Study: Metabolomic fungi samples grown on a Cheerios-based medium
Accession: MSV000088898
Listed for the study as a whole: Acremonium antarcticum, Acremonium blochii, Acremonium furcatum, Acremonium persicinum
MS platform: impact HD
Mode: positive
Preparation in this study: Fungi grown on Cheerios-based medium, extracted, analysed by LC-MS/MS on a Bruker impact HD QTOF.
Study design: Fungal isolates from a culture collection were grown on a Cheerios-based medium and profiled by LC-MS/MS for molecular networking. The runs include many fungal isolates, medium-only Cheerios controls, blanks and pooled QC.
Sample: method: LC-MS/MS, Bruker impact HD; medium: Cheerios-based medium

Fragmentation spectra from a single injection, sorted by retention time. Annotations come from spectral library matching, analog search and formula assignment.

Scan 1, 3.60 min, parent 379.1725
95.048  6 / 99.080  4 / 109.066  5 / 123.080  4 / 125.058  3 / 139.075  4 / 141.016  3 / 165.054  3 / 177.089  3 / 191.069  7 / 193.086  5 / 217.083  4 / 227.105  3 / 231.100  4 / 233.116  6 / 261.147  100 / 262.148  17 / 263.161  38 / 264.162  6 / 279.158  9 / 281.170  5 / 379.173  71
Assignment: Likely formula C18H28O7 ([M+Na]+, ion C18H28NaO7+). Confidence 0.93.
Peak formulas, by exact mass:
  m/z 379.173 C18H28NaO7+ precursor
  m/z 281.170 C14H26NaO4+ (loss of C4H2O3)
  m/z 279.158 C16H23O4+
  m/z 263.161 C14H24NaO3+
  m/z 233.116 C14H17O3+
  m/z 231.100 C12H16NaO3+
  m/z 217.083 C11H14NaO3+
  m/z 193.086 C11H13O3+
  m/z 191.069 C11H11O3+
  m/z 139.075 C8H11O2+
  m/z 95.048 C6H7O+

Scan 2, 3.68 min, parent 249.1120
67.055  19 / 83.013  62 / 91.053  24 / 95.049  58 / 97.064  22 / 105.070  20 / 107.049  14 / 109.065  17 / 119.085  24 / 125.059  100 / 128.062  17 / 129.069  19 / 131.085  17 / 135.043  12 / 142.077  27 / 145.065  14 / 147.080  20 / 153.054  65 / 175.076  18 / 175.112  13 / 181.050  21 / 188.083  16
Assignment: The ion is C14H17O4+. Confidence 1.00.
Peak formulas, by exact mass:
  m/z 188.083 C12H12O2+•
  m/z 181.050 C9H9O4+ (loss of C5H8)
  m/z 175.112 C12H15O+ (loss of C2H2O3)
  m/z 175.076 C11H11O2+ (loss of C3H6O2)
  m/z 153.054 C8H9O3+ (loss of C6H8O)
  m/z 147.080 C10H11O+
  m/z 145.065 C10H9O+
  m/z 142.077 C11H10+•
  m/z 135.043 C8H7O2+
  m/z 131.085 C10H11+
  m/z 129.069 C10H9+
  m/z 128.062 C10H8+•
  m/z 125.059 C7H9O2+
  m/z 119.085 C9H11+
  m/z 109.065 C7H9O+
  m/z 107.049 C7H7O+
  m/z 105.070 C8H9+
  m/z 97.064 C6H9O+
  m/z 95.049 C6H7O+
  m/z 91.053 C7H7+
  m/z 83.013 C4H3O2+
  m/z 67.055 C5H7+

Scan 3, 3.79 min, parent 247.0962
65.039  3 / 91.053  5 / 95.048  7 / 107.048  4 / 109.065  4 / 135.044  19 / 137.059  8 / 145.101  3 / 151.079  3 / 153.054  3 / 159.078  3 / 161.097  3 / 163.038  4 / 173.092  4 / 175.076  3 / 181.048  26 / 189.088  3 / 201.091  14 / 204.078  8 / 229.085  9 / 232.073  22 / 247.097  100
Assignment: The ion is C14H15O4+. Confidence 0.99.
Peak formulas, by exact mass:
  m/z 247.097 C14H15O4+ precursor
  m/z 232.073 C13H12O4+•
  m/z 229.085 C14H13O3+ (loss of H2O)
  m/z 204.078 C12H12O3+•
  m/z 201.091 C13H13O2+ (loss of CH2O2)
  m/z 181.048 C9H9O4+ (loss of C5H6)
  m/z 163.038 C9H7O3+ (loss of C5H8O)
  m/z 153.054 C8H9O3+ (loss of C6H6O)
  m/z 145.101 C11H13+
  m/z 135.044 C8H7O2+
  m/z 109.065 C7H9O+
  m/z 91.053 C7H7+
  m/z 65.039 C5H5+

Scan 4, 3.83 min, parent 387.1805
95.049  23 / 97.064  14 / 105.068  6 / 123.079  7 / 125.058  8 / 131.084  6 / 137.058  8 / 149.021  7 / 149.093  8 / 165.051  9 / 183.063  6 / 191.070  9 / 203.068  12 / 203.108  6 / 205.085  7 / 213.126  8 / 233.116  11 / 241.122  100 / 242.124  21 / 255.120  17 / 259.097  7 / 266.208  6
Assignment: The ion is C22H27O6+. Confidence 0.98.
Peak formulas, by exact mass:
  m/z 259.097 C15H15O4+
  m/z 241.122 C16H17O2+
  m/z 233.116 C14H17O3+
  m/z 213.126 C15H17O+
  m/z 205.085 C12H13O3+
  m/z 191.070 C11H11O3+
  m/z 97.064 C6H9O+
  m/z 95.049 C6H7O+

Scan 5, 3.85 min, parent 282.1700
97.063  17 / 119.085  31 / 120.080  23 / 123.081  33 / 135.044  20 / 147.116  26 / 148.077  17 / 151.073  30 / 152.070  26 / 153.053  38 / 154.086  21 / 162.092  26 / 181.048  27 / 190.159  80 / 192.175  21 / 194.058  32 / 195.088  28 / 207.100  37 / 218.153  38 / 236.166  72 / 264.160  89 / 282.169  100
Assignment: Likely formula C15H23NO4 ([M+H]+, ion C15H24NO4+). Confidence 0.90.
Candidates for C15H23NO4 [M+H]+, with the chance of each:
  CCCCCCNC(Cc1ccc(O)c(O)c1)C(=O)O: 0.08
  Dainic Acid A, CC(C)=CCC=C(C)C1CNC(C(=O)O)C1CC(=O)O: 0.03
  none of these: 0.89
Peak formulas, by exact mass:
  m/z 282.169 C15H24NO4+ precursor
  m/z 264.160 C15H22NO3+ (loss of H2O)
  m/z 218.153 C14H20NO+ (loss of CH2O2 + H2O)
  m/z 207.100 C12H15O3+ (loss of C3H9NO)
  m/z 195.088 C10H13NO3+•
  m/z 192.175 C13H22N+ (loss of C2H2O4)
  m/z 190.159 C13H20N+ (loss of C2H4O4)
  m/z 181.048 C9H9O4+
  m/z 162.092 C10H12NO+
  m/z 154.086 C8H12NO2+
  m/z 153.053 C8H9O3+
  m/z 152.070 C8H10NO2+
  m/z 147.116 C11H15+
  m/z 135.044 C8H7O2+
  m/z 120.080 C8H10N+
  m/z 119.085 C9H11+

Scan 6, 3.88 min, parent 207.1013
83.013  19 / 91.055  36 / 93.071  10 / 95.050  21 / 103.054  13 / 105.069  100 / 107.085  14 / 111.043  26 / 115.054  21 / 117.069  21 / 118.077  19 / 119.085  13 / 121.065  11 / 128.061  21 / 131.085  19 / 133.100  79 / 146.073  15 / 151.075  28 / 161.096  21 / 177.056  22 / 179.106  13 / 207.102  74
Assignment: The ion is C12H15O3+. Likely class: Pyrans. Possibly formed in the source. Confidence 1.00.
Peak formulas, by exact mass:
  m/z 207.102 C12H15O3+ precursor
  m/z 179.106 C11H15O2+ (loss of CO)
  m/z 161.096 C11H13O+ (loss of CH2O2)
  m/z 151.075 C9H11O2+ (loss of C3H4O)
  m/z 146.073 C10H10O+•
  m/z 133.100 C10H13+ (loss of C2H2O3)
  m/z 131.085 C10H11+ (loss of C2H4O3)
  m/z 128.061 C10H8+•
  m/z 121.065 C8H9O+ (loss of C4H6O2)
  m/z 119.085 C9H11+ (loss of C3H4O3)
  m/z 118.077 C9H10+•
  m/z 117.069 C9H9+ (loss of C3H6O3)
  m/z 115.054 C9H7+ (loss of C3H8O3)
  m/z 111.043 C6H7O2+ (loss of C6H8O)
  m/z 107.085 C8H11+
  m/z 105.069 C8H9+
  m/z 103.054 C8H7+
  m/z 95.050 C6H7O+
  m/z 93.071 C7H9+
  m/z 91.055 C7H7+
  m/z 83.013 C4H3O2+

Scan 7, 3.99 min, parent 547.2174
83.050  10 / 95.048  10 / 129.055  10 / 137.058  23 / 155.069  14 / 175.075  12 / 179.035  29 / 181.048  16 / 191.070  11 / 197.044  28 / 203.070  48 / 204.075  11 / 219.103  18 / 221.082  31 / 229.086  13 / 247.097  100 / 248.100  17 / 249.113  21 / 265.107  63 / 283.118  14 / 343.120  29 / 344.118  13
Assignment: The ion is C28H35O11+. Confidence 0.99.
Peak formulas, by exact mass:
  m/z 283.118 C14H19O6+
  m/z 265.107 C14H17O5+
  m/z 247.097 C14H15O4+
  m/z 229.086 C14H13O3+
  m/z 221.082 C12H13O4+
  m/z 203.070 C12H11O3+
  m/z 197.044 C9H9O5+
  m/z 191.070 C11H11O3+
  m/z 181.048 C9H9O4+
  m/z 175.075 C11H11O2+
  m/z 155.069 C8H11O3+
  m/z 129.055 C6H9O3+
  m/z 95.048 C6H7O+
  m/z 83.050 C5H7O+

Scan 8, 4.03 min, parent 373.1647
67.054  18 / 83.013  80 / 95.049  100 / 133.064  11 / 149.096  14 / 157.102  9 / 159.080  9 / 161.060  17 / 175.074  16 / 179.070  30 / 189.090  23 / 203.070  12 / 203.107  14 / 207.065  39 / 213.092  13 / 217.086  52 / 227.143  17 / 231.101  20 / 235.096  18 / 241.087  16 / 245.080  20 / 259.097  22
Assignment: The ion is C21H25O6+. Confidence 1.00.
Peak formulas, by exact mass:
  m/z 259.097 C15H15O4+
  m/z 245.080 C14H13O4+
  m/z 241.087 C15H13O3+
  m/z 235.096 C13H15O4+
  m/z 231.101 C14H15O3+
  m/z 227.143 C16H19O+
  m/z 217.086 C13H13O3+
  m/z 213.092 C14H13O2+
  m/z 207.065 C11H11O4+
  m/z 203.107 C13H15O2+
  m/z 203.070 C12H11O3+
  m/z 189.090 C12H13O2+
  m/z 179.070 C10H11O3+
  m/z 175.074 C11H11O2+
  m/z 161.060 C10H9O2+
  m/z 159.080 C11H11O+
  m/z 149.096 C10H13O+
  m/z 133.064 C9H9O+
  m/z 95.049 C6H7O+
  m/z 83.013 C4H3O2+
  m/z 67.054 C5H7+

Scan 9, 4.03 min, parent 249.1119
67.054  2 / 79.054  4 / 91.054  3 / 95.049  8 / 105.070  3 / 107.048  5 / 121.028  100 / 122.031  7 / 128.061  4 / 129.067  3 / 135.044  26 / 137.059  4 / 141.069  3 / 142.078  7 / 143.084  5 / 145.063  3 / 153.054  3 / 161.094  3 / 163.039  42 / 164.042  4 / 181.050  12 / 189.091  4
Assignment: The ion is C14H17O4+. Confidence 1.00.
Peak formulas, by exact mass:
  m/z 189.091 C12H13O2+ (loss of C2H4O2)
  m/z 181.050 C9H9O4+ (loss of C5H8)
  m/z 163.039 C9H7O3+ (loss of C5H10O)
  m/z 135.044 C8H7O2+
  m/z 121.028 C7H5O2+
  m/z 107.048 C7H7O+
  m/z 95.049 C6H7O+

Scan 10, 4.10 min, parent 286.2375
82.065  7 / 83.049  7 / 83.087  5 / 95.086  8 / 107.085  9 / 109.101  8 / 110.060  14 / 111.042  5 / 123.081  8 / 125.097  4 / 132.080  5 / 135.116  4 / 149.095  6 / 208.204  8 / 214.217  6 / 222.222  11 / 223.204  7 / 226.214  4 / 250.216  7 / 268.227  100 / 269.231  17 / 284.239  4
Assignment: Likely formula C16H31NO3 ([M+H]+, ion C16H32NO3+). Confidence 0.72.
Candidates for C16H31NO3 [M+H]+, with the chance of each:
  Cer d14:1/2:0, CCCCCCCCCC=CC(O)C(CO)N=C(C)O: 0.19
  none of these: 0.81
Peak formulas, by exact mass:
  m/z 268.227 C16H30NO2+ (loss of H2O)
  m/z 250.216 C16H28NO+ (loss of 2 H2O)
  m/z 223.204 C15H27O+ (loss of CH5NO2)
  m/z 222.222 C15H28N+ (loss of CH2O2 + H2O)
  m/z 214.217 C13H28NO+ (loss of C3H4O2)
  m/z 149.095 C10H13O+
  m/z 135.116 C10H15+
  m/z 132.080 C9H10N+
  m/z 110.060 C6H8NO+
  m/z 109.101 C8H13+
  m/z 107.085 C8H11+
  m/z 95.086 C7H11+
  m/z 83.049 C5H7O+
  m/z 82.065 C5H8N+

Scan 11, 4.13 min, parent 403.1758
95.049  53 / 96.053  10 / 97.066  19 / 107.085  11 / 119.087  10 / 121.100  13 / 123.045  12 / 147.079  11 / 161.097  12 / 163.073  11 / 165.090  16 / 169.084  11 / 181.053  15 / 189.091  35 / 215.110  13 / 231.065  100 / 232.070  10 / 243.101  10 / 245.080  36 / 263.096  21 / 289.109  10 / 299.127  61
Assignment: The ion is C22H27O7+. Confidence 0.93.
Peak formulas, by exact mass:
  m/z 299.127 C18H19O4+
  m/z 245.080 C14H13O4+
  m/z 243.101 C15H15O3+
  m/z 231.065 C13H11O4+
  m/z 189.091 C12H13O2+
  m/z 165.090 C10H13O2+
  m/z 107.085 C8H11+
  m/z 95.049 C6H7O+

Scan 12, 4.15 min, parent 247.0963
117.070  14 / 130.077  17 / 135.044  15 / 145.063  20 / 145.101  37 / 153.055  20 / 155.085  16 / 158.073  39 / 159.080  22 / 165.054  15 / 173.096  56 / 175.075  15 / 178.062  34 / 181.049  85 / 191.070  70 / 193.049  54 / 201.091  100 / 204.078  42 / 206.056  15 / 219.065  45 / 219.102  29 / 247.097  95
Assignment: The ion is C14H15O4+. Confidence 1.00.
Peak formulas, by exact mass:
  m/z 247.097 C14H15O4+ precursor
  m/z 219.102 C13H15O3+ (loss of CO)
  m/z 219.065 C12H11O4+ (loss of C2H4)
  m/z 206.056 C11H10O4+•
  m/z 204.078 C12H12O3+•
  m/z 201.091 C13H13O2+ (loss of CH2O2)
  m/z 193.049 C10H9O4+ (loss of C4H6)
  m/z 191.070 C11H11O3+ (loss of C3H4O)
  m/z 181.049 C9H9O4+ (loss of C5H6)
  m/z 178.062 C10H10O3+•
  m/z 175.075 C11H11O2+ (loss of C3H4O2)
  m/z 173.096 C12H13O+ (loss of C2H2O3)
  m/z 165.054 C9H9O3+ (loss of C5H6O)
  m/z 159.080 C11H11O+ (loss of C3H4O3)
  m/z 158.073 C11H10O+•
  m/z 155.085 C12H11+ (loss of C2H4O4)
  m/z 153.055 C8H9O3+ (loss of C6H6O)
  m/z 145.101 C11H13+
  m/z 135.044 C8H7O2+
  m/z 130.077 C10H10+•
  m/z 117.070 C9H9+

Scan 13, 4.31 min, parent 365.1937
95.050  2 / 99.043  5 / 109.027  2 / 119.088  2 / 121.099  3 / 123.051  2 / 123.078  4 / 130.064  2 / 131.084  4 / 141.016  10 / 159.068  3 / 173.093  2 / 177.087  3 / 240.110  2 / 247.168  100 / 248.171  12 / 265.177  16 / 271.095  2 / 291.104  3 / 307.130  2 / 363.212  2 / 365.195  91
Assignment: The ion is C18H30NaO6+. Confidence 0.90.
Candidates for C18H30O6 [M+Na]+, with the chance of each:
  CC1CCC2CCCC(C(C)C(O)OC(=O)CCC(=O)O)C2CO1: 0.15
  none of these: 0.85
Peak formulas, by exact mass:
  m/z 365.195 C18H30NaO6+ precursor
  m/z 265.177 C14H26NaO3+
  m/z 141.016 C4H6NaO4+
  m/z 99.043 C5H7O2+

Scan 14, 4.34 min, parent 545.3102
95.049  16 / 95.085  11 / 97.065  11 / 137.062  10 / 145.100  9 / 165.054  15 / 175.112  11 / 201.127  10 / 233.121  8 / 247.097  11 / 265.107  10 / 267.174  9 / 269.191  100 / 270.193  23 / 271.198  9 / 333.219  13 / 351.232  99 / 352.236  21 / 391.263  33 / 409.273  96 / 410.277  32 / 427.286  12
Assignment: The ion is C31H45O8+. Confidence 0.93.
Peak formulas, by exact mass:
  m/z 409.273 C27H37O3+
  m/z 391.263 C27H35O2+
  m/z 351.232 C24H31O2+
  m/z 333.219 C24H29O+
  m/z 269.191 C19H25O+
  m/z 267.174 C19H23O+
  m/z 265.107 C14H17O5+
  m/z 247.097 C14H15O4+
  m/z 201.127 C14H17O+
  m/z 175.112 C12H15O+
  m/z 165.054 C9H9O3+
  m/z 145.100 C11H13+
  m/z 97.065 C6H9O+
  m/z 95.085 C7H11+
  m/z 95.049 C6H7O+

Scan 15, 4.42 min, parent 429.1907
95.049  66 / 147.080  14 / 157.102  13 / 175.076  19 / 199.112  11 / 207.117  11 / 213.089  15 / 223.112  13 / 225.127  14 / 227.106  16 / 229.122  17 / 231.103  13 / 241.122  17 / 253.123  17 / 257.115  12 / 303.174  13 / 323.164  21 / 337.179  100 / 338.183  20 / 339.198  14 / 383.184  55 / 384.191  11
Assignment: The ion is C24H29O7+. Confidence 0.91.
Peak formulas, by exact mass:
  m/z 384.191 C23H28O5+•
  m/z 383.184 C23H27O5+ (loss of CH2O2)
  m/z 337.179 C22H25O3+ (loss of C2H4O4)
  m/z 323.164 C21H23O3+
  m/z 303.174 C22H23O+
  m/z 257.115 C16H17O3+
  m/z 241.122 C16H17O2+
  m/z 229.122 C15H17O2+
  m/z 227.106 C15H15O2+
  m/z 225.127 C16H17O+
  m/z 223.112 C16H15O+
  m/z 213.089 C14H13O2+
  m/z 207.117 C16H15+
  m/z 199.112 C14H15O+
  m/z 175.076 C11H11O2+
  m/z 157.102 C12H13+
  m/z 147.080 C10H11O+
  m/z 95.049 C6H7O+

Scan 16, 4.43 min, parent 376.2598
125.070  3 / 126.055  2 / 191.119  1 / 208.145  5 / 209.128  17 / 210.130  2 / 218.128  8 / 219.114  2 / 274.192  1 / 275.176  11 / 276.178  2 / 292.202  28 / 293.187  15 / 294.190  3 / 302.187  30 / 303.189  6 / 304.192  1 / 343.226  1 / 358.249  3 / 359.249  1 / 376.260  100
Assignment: The ion is C21H34N3O3+. Likely class: Benzene and substituted derivatives. Confidence 0.94.
Peak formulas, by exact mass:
  m/z 376.260 C21H34N3O3+ precursor
  m/z 358.249 C21H32N3O2+ (loss of H2O)
  m/z 302.187 C17H24N3O2+ (loss of C4H10O)
  m/z 293.187 C19H23N3+•
  m/z 292.202 C16H26N3O2+ (loss of C5H8O)
  m/z 275.176 C16H23N2O2+
  m/z 274.192 C16H24N3O+
  m/z 218.128 C12H16N3O+
  m/z 209.128 C11H17N2O2+
  m/z 208.145 C11H18N3O+
  m/z 126.055 C6H8NO2+
  m/z 125.070 C6H9N2O+

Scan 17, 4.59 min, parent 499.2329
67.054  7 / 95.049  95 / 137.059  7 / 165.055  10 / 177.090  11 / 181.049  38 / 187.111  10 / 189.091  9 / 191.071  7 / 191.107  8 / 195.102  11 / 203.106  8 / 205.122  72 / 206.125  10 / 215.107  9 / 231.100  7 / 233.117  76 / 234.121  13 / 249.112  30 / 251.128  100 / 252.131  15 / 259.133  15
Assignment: The ion is C28H35O8+. Confidence 1.00.
Candidates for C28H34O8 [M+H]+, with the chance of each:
  Bisvertinol, CC=CC=CC(=O)C1=C(O)C2(C)C3C(C(=O)C=CC=CC)=C(O)C(C)=C(O)C3(C)OC2(O)C(C)(O)C1: 0.21
  CC=CC=CC(O)=C1C(=O)C(C)=C(O)C2(C)OC3(O)C(C)(O)CC4=C(OC(C=CC)CC4=O)C3(C)C12: 0.08
  none of these: 0.71
Peak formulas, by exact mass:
  m/z 259.133 C16H19O3+
  m/z 251.128 C14H19O4+
  m/z 249.112 C14H17O4+
  m/z 233.117 C14H17O3+
  m/z 231.100 C14H15O3+
  m/z 215.107 C14H15O2+
  m/z 205.122 C13H17O2+
  m/z 203.106 C13H15O2+
  m/z 195.102 C11H15O3+
  m/z 191.107 C12H15O2+
  m/z 189.091 C12H13O2+
  m/z 187.111 C13H15O+
  m/z 181.049 C9H9O4+
  m/z 177.090 C11H13O2+
  m/z 95.049 C6H7O+
  m/z 67.054 C5H7+

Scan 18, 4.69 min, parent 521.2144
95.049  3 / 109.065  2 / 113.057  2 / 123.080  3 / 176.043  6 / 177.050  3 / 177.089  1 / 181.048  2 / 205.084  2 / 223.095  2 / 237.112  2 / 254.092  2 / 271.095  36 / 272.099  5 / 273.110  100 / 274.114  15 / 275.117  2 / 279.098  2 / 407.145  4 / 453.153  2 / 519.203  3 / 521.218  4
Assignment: Likely formula C28H34O8 ([M+Na]+, ion C28H34NaO8+). Confidence 0.97.
Candidates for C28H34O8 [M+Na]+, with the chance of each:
  CC=CC=CC(O)=C1CC(C)(O)C2(O)OC3(C)C(O)=C(C)C(=O)C(=C(O)C=CC=CC)C3C2(C)C1=O: 0.06
  CC=CC=CC(O)=C1C(=O)C(C)=C(O)C2(C)OC3(O)C(C)(O)CC4=C(OC(C=CC)CC4=O)C3(C)C12: 0.04
  Bisvertinoquinol, CC=CC=CC(O)=C1C(=O)C2(C)C(=O)C(C)(O)C1C1C(C)(O)C(O)=C(C)C(=O)C12C(=O)CCC=CC: 0.04
  none of these: 0.86
Peak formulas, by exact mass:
  m/z 521.218 C28H34NaO8+ precursor
  m/z 273.110 C14H18NaO4+

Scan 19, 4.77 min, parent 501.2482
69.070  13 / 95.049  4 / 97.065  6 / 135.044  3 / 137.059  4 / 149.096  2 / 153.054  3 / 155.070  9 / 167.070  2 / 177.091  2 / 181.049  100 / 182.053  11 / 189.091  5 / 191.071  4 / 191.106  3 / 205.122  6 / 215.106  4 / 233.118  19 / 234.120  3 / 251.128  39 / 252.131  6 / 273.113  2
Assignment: The ion is C28H37O8+. Confidence 0.96.
Candidates, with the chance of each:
  Sohirnone C, CC=CCCC(=O)c1c(C)c(O)c(O)c(C)c1O as [2M+H]+: 0.08
  10,11,16,17-tetrahydrobislongiquinolide, CC=CCCC(=O)C1=C(O)C2(C)C(=O)C(C)(O)C1C(C1(C)OC(=O)C(C)=C1O)C2C(=O)CCC=CC as [M+H]+: 0.04
  none of these: 0.88
Peak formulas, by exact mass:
  m/z 251.128 C14H19O4+
  m/z 233.118 C14H17O3+
  m/z 215.106 C14H15O2+
  m/z 205.122 C13H17O2+
  m/z 189.091 C12H13O2+
  m/z 181.049 C9H9O4+
  m/z 155.070 C8H11O3+
  m/z 97.065 C6H9O+
  m/z 95.049 C6H7O+
  m/z 69.070 C5H9+

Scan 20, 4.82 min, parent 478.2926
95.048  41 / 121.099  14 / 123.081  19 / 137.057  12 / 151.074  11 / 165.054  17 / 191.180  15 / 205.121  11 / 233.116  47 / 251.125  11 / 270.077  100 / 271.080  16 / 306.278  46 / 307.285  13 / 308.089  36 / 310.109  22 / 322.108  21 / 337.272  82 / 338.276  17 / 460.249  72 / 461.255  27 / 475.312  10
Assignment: [M+H]+ of LPE 18:2, C23H44NO7P (rule-based lipid annotation). The chain is known only by its carbons and double bonds.
Peak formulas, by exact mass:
  m/z 337.272 C21H37O3+
  m/z 308.089 C11H19NO7P+
  m/z 306.278 C20H36NO+
  m/z 233.116 C14H17O3+
  m/z 205.121 C13H17O2+
  m/z 165.054 C9H9O3+
  m/z 95.048 C6H7O+

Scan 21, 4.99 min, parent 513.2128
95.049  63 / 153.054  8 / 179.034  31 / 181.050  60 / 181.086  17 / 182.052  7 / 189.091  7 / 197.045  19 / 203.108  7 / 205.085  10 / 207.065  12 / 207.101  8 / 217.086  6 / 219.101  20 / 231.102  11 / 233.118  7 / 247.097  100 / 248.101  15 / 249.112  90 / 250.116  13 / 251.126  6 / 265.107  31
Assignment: The ion is C28H33O9+. Confidence 0.99.
Candidates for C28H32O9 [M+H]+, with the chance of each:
  Bisvertinolone, CC=CC=CC(=O)C1=C(O)C2(C)C3C(C(=O)C=CC=CC)=C(O)C(C)=C(O)C3(C)OC2(O)C(C)(O)C1=O: 0.29
  none of these: 0.71
Peak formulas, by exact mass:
  m/z 265.107 C14H17O5+
  m/z 249.112 C14H17O4+
  m/z 247.097 C14H15O4+
  m/z 231.102 C14H15O3+
  m/z 219.101 C13H15O3+
  m/z 217.086 C13H13O3+
  m/z 207.101 C12H15O3+
  m/z 207.065 C11H11O4+
  m/z 205.085 C12H13O3+
  m/z 197.045 C9H9O5+
  m/z 189.091 C12H13O2+
  m/z 181.086 C10H13O3+
  m/z 181.050 C9H9O4+
  m/z 179.034 C9H7O4+
  m/z 153.054 C8H9O3+
  m/z 95.049 C6H7O+

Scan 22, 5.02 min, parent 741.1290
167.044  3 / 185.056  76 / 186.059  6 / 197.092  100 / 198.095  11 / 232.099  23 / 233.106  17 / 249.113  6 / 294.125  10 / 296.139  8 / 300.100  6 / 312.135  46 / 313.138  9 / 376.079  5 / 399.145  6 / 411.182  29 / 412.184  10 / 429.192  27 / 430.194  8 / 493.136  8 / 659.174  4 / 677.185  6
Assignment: [M+H]+, C32H32N6O7S4, CC(C)C12C(=O)N3C4Nc5ccccc5C4(C45c6ccccc6NC4N4C(=O)C6(CO)N(C)C(=O)C4(C5O)S6=S)C(O)C3(C(=O)N1C)S2=S, Preussiadin A 130040 [level 2] Ambiguous: Leptosin C (CC(C)C12SSC3(C(=O)N1C)C(O)C1(C45c6ccccc6NC4N4C(=O)C6(CO)SSC4(C(=O)N6C)C5O)c4ccccc4NC1N3C2=O) fits too.

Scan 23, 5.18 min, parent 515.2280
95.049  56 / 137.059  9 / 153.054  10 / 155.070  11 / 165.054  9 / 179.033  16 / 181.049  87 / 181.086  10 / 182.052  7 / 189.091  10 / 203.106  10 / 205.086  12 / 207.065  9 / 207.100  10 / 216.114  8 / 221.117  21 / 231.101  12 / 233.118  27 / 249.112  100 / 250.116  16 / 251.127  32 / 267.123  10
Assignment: The ion is C28H35O9+. Confidence 1.00.
Peak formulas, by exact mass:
  m/z 267.123 C14H19O5+
  m/z 251.127 C14H19O4+
  m/z 249.112 C14H17O4+
  m/z 233.118 C14H17O3+
  m/z 231.101 C14H15O3+
  m/z 221.117 C13H17O3+
  m/z 207.100 C12H15O3+
  m/z 207.065 C11H11O4+
  m/z 205.086 C12H13O3+
  m/z 203.106 C13H15O2+
  m/z 189.091 C12H13O2+
  m/z 181.086 C10H13O3+
  m/z 181.049 C9H9O4+
  m/z 179.033 C9H7O4+
  m/z 165.054 C9H9O3+
  m/z 155.070 C8H11O3+
  m/z 153.054 C8H9O3+
  m/z 95.049 C6H7O+

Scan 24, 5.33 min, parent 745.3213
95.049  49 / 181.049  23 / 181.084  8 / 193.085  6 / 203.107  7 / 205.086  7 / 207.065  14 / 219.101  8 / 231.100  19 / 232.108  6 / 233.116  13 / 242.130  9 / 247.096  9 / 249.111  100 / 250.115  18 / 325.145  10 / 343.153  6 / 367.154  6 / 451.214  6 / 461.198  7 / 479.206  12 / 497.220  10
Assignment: Likely formula C42H48O12 ([M+H]+, ion C42H49O12+). Confidence 0.91.
Peak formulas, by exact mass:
  m/z 479.206 C28H31O7+
  m/z 451.214 C20H35O11+
  m/z 367.154 C22H23O5+
  m/z 343.153 C20H23O5+
  m/z 249.111 C14H17O4+
  m/z 247.096 C14H15O4+
  m/z 233.116 C14H17O3+
  m/z 231.100 C14H15O3+
  m/z 219.101 C13H15O3+
  m/z 207.065 C11H11O4+
  m/z 205.086 C12H13O3+
  m/z 203.107 C13H15O2+
  m/z 193.085 C11H13O3+
  m/z 181.049 C9H9O4+
  m/z 95.049 C6H7O+

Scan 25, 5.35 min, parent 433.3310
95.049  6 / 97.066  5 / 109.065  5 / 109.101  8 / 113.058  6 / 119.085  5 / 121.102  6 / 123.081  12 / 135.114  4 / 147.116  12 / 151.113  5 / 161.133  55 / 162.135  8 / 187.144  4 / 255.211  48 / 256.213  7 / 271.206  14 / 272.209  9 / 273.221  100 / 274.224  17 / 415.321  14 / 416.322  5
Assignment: Likely formula C27H44O4 ([M+H]+, ion C27H45O4+). Confidence 0.91.
Peak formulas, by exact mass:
  m/z 415.321 C27H43O3+ (loss of H2O)
  m/z 273.221 C19H29O+
  m/z 271.206 C19H27O+
  m/z 255.211 C19H27+
  m/z 147.116 C11H15+
  m/z 119.085 C9H11+
  m/z 109.101 C8H13+
  m/z 109.065 C7H9O+
  m/z 95.049 C6H7O+

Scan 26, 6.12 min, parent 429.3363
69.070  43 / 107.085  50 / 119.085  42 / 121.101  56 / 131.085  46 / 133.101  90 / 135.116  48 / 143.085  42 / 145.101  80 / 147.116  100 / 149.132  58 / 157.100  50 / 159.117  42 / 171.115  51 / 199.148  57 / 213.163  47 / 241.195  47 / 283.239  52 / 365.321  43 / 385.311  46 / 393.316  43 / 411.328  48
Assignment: Likely formula C28H44O3 ([M+H]+, ion C28H45O3+). Confidence 0.74.
Peak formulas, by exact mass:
  m/z 393.316 C28H41O+ (loss of 2 H2O)
  m/z 385.311 C26H41O2+ (loss of C2H4O)
  m/z 365.321 C27H41+ (loss of CH2O2 + H2O)
  m/z 241.195 C18H25+
  m/z 213.163 C16H21+
  m/z 199.148 C15H19+
  m/z 157.100 C12H13+
  m/z 149.132 C11H17+
  m/z 147.116 C11H15+
  m/z 145.101 C11H13+
  m/z 143.085 C11H11+
  m/z 135.116 C10H15+
  m/z 133.101 C10H13+
  m/z 131.085 C10H11+
  m/z 121.101 C9H13+
  m/z 119.085 C9H11+
  m/z 107.085 C8H11+
  m/z 69.070 C5H9+

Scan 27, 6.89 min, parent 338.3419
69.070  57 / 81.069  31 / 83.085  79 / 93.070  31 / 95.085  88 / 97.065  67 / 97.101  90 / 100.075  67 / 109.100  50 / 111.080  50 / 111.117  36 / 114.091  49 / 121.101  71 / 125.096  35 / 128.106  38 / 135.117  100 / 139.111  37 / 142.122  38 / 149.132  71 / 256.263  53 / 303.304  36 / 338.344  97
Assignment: C22H43NO, [M+H]+: FA 22:1 amide or an isomer (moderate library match). Double-bond position and branching are not determined.
Peak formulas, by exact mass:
  m/z 338.344 C22H44NO+ precursor
  m/z 303.304 C22H39+ (loss of H2O + NH3)
  m/z 149.132 C11H17+
  m/z 142.122 C8H16NO+
  m/z 139.111 C9H15O+
  m/z 135.117 C10H15+
  m/z 128.106 C7H14NO+
  m/z 125.096 C8H13O+
  m/z 121.101 C9H13+
  m/z 114.091 C6H12NO+
  m/z 111.117 C8H15+
  m/z 111.080 C7H11O+
  m/z 109.100 C8H13+
  m/z 100.075 C5H10NO+
  m/z 97.101 C7H13+
  m/z 97.065 C6H9O+
  m/z 95.085 C7H11+
  m/z 93.070 C7H9+
  m/z 83.085 C6H11+
  m/z 81.069 C6H9+
  m/z 69.070 C5H9+
